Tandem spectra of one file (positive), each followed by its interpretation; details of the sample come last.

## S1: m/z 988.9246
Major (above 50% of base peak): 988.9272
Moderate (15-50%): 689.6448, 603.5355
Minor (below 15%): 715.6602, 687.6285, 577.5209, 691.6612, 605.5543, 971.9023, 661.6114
Lipid: TG 60:2 (C63H118O6, [M+NH4]+). RT = 11.5 min.
Peak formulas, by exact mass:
- 577.5209: C37H69O4+
- 603.5355: C39H71O4+
- 605.5543: C39H73O4+
- 687.6285: C45H83O4+
- 689.6448: C45H85O4+
- 691.6612: C45H87O4+
- 715.6602: C47H87O4+
- 988.9272: C63H122NO6+ precursor

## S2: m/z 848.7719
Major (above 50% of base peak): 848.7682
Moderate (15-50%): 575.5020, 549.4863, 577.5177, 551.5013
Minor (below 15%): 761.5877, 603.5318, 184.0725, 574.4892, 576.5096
Lipid: TG 50:2 (C53H98O6, [M+NH4]+). Only the total of carbons and double bonds is known. RT = 12.0 min.
Peak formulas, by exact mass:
- 549.4863: C35H65O4+
- 551.5013: C35H67O4+
- 575.5020: C37H67O4+
- 577.5177: C37H69O4+
- 603.5318: C39H71O4+
- 848.7682: C53H102NO6+ precursor

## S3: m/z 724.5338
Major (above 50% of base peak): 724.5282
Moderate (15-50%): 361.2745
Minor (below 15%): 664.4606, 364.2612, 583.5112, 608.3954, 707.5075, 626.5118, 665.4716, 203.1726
Not annotated. RT = 13.0 min

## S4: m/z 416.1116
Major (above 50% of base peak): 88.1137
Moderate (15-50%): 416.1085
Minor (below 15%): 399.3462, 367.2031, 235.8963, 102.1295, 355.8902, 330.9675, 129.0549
No annotation. RT = 13.6 min

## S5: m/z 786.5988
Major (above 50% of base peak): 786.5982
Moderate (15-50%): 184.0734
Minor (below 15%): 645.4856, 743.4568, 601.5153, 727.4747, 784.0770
Level 3: PC 36:2 | C44H84NO8P | [M+H]+. Only the total of carbons and double bonds is known. RT = 14.0 min.
Peak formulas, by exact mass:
- 184.0734: C5H15NO4P+
- 645.4856: C36H70O7P+
- 786.5982: C44H85NO8P+ precursor

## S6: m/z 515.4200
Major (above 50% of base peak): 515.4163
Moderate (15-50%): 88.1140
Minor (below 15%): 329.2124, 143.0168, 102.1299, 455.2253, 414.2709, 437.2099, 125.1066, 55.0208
Unknown. RT = 15.3 min

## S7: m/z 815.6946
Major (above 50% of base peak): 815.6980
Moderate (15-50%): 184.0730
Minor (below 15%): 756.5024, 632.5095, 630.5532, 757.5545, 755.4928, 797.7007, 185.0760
sphingomyelin; SM 42:1;O2; C47H95N2O6P; [M+H]+. Sum composition; the individual chains are not resolved. RT = 15.7 min.
Peak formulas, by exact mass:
- 184.0730: C5H15NO4P+
- 815.6980: C47H96N2O6P+ precursor

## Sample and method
Run details: run type: pooled QC
Dataset: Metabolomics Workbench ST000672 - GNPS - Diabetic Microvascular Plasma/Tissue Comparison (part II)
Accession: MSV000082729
